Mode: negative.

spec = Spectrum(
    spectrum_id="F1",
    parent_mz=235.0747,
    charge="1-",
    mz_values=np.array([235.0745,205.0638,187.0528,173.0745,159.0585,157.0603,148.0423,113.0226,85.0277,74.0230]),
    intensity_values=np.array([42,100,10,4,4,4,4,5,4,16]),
    ion=["precursor","C7H13N2O3S- loss of CH2O","C7H11N2O2S- loss of CH4O2","C7H13N2OS- loss of CH2O3","","C6H9N2O3- loss of C2H6OS","","C5H5O3-","C4H5O2-","C2H4NO2-"]
)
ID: C8H15N2O4S-; most likely C8H16N2O4S as [M-H]-. No structure assigned. Class: Carboxylic acids and derivatives. It comes off at 8.3 min. Energy setting: 30.
Structure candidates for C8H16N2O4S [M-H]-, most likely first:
0.46 CSCCC(N)C(=O)NC(CO)C(=O)O
0.54 not listed

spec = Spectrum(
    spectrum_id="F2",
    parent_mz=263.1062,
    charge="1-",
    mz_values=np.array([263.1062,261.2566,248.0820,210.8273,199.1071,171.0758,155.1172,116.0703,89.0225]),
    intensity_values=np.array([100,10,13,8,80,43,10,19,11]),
    ion=["precursor","","","","C9H15N2O3- loss of CH4OS","C7H11N2O3- loss of C3H8OS","C8H15N2O-","C5H10NO2-","C3H5O3-"]
)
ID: C10H19N2O4S-; most likely C10H20N2O4S as [M-H]-. No structure assigned. Class: Carboxylic acids and derivatives. It comes off at 8.2 min. Energy setting: 30.
Structure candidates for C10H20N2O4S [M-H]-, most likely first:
0.19 CC(C)C(N)C(=O)NC(CC[S+](C)[O-])C(=O)O
0.13 CC(C)C(NC(=O)C(N)CCS(C)=O)C(=O)O (in silico)
0.68 not listed

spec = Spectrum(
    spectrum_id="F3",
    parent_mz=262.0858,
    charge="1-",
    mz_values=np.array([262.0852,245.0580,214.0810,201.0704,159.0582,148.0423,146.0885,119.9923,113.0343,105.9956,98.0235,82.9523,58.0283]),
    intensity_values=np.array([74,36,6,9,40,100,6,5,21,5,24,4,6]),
    ion=["precursor","C9H13N2O4S- loss of NH3","C8H12N3O4- loss of CH4S","","C6H11N2OS-","C5H10NO2S-","","","C4H5N2O2-","C2H4NO2S-","C4H4NO2-","","C2H4NO-"]
)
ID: Composition C9H16N3O4S-; not identified further. Class: Carboxylic acids and derivatives. It comes off at 8.3 min. Energy setting: 30.

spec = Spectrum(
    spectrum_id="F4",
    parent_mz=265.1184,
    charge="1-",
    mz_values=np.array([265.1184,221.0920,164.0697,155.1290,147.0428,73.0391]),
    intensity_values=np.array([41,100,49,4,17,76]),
    ion=["precursor","C11H13N2O3- loss of C2H4O","C9H10NO2-","","C9H7O2-","C2H5N2O-"]
)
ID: [M-H]- of C13H18N2O4: H-Thr-Phe-OH, CC(O)C(N)C(=O)NC(Cc1ccccc1)C(=O)O, or an isomer much like it. It comes off at 7.6 min. Energy setting: 30.
Structure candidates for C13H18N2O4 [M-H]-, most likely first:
0.95 H-Thr-Phe-OH, CC(O)C(N)C(=O)NC(Cc1ccccc1)C(=O)O
0.05 not listed

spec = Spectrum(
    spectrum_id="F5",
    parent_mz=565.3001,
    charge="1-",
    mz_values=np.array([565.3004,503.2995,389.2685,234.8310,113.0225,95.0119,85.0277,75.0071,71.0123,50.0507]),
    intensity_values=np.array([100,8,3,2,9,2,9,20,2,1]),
    ion=["precursor","C29H43O7- loss of CH2O3","C24H37O4-","","C5H5O3-","C5H3O2-","C4H5O2-","C2H3O3-","C3H3O2-",""]
)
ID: C30H45O10-; most likely C30H46O10 as [M-H]-. No structure assigned. Class: Steroids and steroid derivatives. It comes off at 6.6 min. Energy setting: 30.

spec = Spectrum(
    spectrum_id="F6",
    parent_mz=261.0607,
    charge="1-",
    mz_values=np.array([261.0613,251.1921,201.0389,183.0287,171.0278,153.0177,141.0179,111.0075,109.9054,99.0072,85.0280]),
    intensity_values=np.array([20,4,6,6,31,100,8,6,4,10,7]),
    ion=["precursor","","C8H9O6- loss of C2H4O2","C8H7O5- loss of C2H6O3","C7H7O5- loss of C3H6O3","C7H5O4-","C6H5O4-","C5H3O3-","","C4H3O3-","C4H5O2-"]
)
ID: C10H13O8-; most likely C10H14O8 as [M-H]-. No structure assigned. It comes off at 8.1 min. Energy setting: 30.

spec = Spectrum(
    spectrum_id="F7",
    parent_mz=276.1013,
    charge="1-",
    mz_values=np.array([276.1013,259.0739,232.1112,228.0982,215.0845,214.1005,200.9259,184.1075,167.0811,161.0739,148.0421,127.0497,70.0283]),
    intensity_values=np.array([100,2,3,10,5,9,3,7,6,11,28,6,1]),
    ion=["precursor","C10H15N2O4S- loss of NH3","C9H18N3O2S- loss of CO2","C9H14N3O4- loss of CH4S","C9H15N2O2S- loss of CH3NO2","C9H16N3OS- loss of CH2O3","","C8H14N3O2- loss of C2H4O2S","C8H11N2O2-","C6H13N2OS-","C5H10NO2S-","C5H7N2O2-","C3H4NO-"]
)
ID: C10H18N3O4S-; most likely C10H19N3O4S as [M-H]-. No structure assigned. Class: Carboxylic acids and derivatives. It comes off at 8.2 min. Energy setting: 30.
Structure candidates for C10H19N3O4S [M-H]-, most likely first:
0.49 Gln-Met, CSCCC(NC(=O)C(N)CCC(N)=O)C(=O)O
0.51 not listed

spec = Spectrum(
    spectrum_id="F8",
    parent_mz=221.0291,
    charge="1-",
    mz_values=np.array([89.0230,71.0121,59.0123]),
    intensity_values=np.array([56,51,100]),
    ion=["C3H5O3-","C3H3O2-","C2H3O2-"]
)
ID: C7H9O8-; most likely C7H10O8 as [M-H]-. No structure assigned. It comes off at 6.9 min. Energy setting: 30.

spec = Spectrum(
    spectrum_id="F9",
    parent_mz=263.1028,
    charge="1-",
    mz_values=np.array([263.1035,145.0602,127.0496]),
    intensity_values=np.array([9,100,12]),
    ion=["precursor","C5H9N2O3- (piece *NC(CCC(N)=O)C(=O)O)","C5H7N2O2-"]
)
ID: [M-H]- of Phenylacetylglutamine (C13H16N2O4); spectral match. NC(=O)CCC(NC(=O)Cc1ccccc1)C(=O)O. Belongs to Carboxylic acids and derivatives. It comes off at 6.0 min. Energy setting: 30.

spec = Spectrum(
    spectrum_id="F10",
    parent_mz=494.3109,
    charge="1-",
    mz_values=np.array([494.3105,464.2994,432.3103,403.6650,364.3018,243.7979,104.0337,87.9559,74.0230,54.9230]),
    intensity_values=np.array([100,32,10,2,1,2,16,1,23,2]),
    ion=["precursor","C26H42NO6- loss of CH2O","C26H42NO4- loss of CH2O3","","","","C3H6NO3-","","C2H4NO2-",""]
)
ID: Composition C27H44NO7-; not identified further. Class: Steroids and steroid derivatives. It comes off at 6.8 min. Energy setting: 30.

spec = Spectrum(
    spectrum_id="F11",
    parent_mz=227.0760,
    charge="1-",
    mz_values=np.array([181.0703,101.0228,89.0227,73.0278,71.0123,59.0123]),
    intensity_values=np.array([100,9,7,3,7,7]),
    ion=["C6H13O6- loss of CH2O2","C4H5O3-","C3H5O3-","","C3H3O2-","C2H3O2-"]
)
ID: Composition C7H15O8-; not identified further. Class: Organooxygen compounds. It comes off at 7.9 min. Energy setting: 30.

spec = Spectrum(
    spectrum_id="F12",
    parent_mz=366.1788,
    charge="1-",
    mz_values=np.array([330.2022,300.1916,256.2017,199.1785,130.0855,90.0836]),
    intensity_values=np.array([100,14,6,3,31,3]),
    ion=["C15H28N3O5- loss of HCl","C14H26N3O4- loss of CH3ClO","C13H26N3O2-","","C6H12NO2-",""]
)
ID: C15H29ClN3O5-; most likely C15H29N3O5 as [M+Cl]-. No structure assigned. It comes off at 7.0 min. Energy setting: 30.
Structure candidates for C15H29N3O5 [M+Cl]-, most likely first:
0.08 Ser-Ile-Leu, CCC(C)C(NC(=O)C(N)CO)C(=O)NC(CC(C)C)C(=O)O
0.05 Ser-Leu-Leu, CC(C)CC(NC(=O)C(CC(C)C)NC(=O)C(N)CO)C(=O)O
0.87 not listed

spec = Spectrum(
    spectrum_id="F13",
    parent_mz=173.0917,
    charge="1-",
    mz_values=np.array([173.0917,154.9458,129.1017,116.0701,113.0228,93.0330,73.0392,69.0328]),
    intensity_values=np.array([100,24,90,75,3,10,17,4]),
    ion=["precursor","","C6H13N2O- loss of CO2","C5H10NO2- loss of C2H3NO","","","C2H5N2O-",""]
)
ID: Gly-Val, C7H14N2O3, [M-H]-, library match (level 2). SMILES CC(C)C(N=C(O)CN)C(=O)O. (Organic acids and derivatives > Carboxylic acids and derivatives). It comes off at 8.0 min. Energy setting: 30.

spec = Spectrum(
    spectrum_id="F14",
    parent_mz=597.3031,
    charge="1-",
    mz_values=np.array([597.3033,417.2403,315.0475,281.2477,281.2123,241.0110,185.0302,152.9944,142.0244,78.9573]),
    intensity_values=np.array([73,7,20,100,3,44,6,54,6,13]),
    ion=["precursor","C21H38O6P-","","C18H33O2-","","","","C3H6O5P-","","O3P-"]
)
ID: [M-H]- of LPI 18:1, C27H51O12P (rule-based lipid annotation). It comes off at 6.7 min. Energy setting: 30.

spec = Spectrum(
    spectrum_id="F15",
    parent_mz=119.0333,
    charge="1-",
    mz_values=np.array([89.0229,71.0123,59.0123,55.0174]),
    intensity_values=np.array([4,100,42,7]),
    ion=["","C3H3O2- loss of CH4O2","C2H3O2- loss of C2H4O2","C3H3O- loss of CH2O2 + H2O"]
)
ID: Composition C4H7O4-; not identified further. It comes off at 7.7 min. Energy setting: 30.

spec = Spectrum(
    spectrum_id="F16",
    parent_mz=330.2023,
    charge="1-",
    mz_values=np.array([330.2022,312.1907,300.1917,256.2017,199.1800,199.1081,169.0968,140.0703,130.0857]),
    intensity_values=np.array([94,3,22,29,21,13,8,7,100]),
    ion=["precursor","","C14H26N3O4- loss of CH2O","","C11H23N2O-","C9H15N2O3-","C8H13N2O2-","C7H10NO2-","C6H12NO2-"]
)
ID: Composition C15H28N3O5-; not identified further. Class: Carboxylic acids and derivatives. It comes off at 7.0 min. Energy setting: 30.

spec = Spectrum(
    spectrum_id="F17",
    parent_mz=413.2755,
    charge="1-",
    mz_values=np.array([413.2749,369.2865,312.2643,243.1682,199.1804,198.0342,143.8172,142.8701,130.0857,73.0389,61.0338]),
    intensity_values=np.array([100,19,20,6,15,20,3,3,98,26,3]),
    ion=["precursor","C19H37N4O3- loss of CO2","C17H34N3O2-","C12H23N2O3-","C11H23N2O-","","","","C6H12NO2-","C2H5N2O-",""]
)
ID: C20H37N4O5-; most likely C20H38N4O5 as [M-H]-. No structure assigned. It comes off at 6.1 min. Energy setting: 30.

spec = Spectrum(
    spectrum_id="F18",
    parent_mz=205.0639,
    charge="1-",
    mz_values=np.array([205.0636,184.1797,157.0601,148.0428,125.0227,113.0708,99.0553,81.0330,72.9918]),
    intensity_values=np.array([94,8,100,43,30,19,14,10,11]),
    ion=["precursor","","C6H9N2O3- loss of CH4S","C5H10NO2S- loss of C2H3NO","C6H5O3- loss of CH8N2S","C5H9N2O- loss of C2H4O2S","C4H7N2O-","C5H5O-","C2HO3-"]
)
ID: [M-H]- of C7H14N2O3S: Glycylmethionine, CSCCC(NC(=O)CN)C(=O)O, or an isomer much like it. Class: Carboxylic acids and derivatives. It comes off at 8.1 min. Energy setting: 30.
Structure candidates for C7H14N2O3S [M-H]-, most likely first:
0.92 Glycylmethionine, CSCCC(NC(=O)CN)C(=O)O
0.08 not listed

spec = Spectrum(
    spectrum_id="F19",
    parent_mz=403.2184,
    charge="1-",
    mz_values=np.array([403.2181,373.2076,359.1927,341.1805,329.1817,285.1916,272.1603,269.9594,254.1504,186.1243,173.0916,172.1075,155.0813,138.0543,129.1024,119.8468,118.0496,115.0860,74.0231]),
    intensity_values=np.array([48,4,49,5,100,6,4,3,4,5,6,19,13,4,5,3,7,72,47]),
    ion=["precursor","","C15H27N4O6- loss of C2H4O","C15H25N4O5- loss of C2H6O2","C14H25N4O5- loss of C3H6O2","","","","","","C7H13N2O3-","C7H14N3O2-","C7H11N2O2-","C7H8NO2-","C6H13N2O-","","C4H8NO3-","C5H11N2O-","C2H4NO2-"]
)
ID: Composition C17H31N4O7-; not identified further. Class: Polypeptides. It comes off at 8.2 min. Energy setting: 30.

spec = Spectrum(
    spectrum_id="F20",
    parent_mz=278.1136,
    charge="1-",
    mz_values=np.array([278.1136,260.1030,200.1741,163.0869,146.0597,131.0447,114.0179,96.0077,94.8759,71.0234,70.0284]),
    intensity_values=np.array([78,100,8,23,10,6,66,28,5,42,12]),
    ion=["precursor","C13H14N3O3- loss of H2O","","C9H11N2O-","C9H8NO-","C4H7N2O3-","C4H4NO3-","C4H2NO2-","","C2H3N2O-","C3H4NO-"]
)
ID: Composition C13H16N3O4-; not identified further. Class: Carboxylic acids and derivatives. It comes off at 8.2 min. Energy setting: 30.

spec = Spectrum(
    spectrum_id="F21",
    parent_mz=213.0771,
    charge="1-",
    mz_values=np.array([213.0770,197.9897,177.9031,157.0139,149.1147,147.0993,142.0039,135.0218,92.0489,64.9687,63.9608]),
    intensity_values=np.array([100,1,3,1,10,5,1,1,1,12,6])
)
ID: Unassigned. It comes off at 6.3 min. Energy setting: 30.

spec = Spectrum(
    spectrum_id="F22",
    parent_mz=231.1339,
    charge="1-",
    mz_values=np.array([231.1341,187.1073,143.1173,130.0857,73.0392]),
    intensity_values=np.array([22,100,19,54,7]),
    ion=["precursor","C8H15N2O3- loss of C2H4O","C7H15N2O- loss of C3H4O3","C6H12NO2-","C2H5N2O-"]
)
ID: Composition C10H19N2O4-; not identified further. Class: Carboxylic acids and derivatives. It comes off at 7.8 min. Energy setting: 30.

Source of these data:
Organism: Homo sapiens
Acquired on: Thermo Q Exactive Plus Orbitrap
Study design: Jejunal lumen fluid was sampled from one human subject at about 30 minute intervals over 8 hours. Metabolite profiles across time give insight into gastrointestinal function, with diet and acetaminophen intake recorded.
Method: HILIC, negative mode
Material: jejunum lumen supernatant
Time: time point 4
This injection: factor: Time point 4
Title: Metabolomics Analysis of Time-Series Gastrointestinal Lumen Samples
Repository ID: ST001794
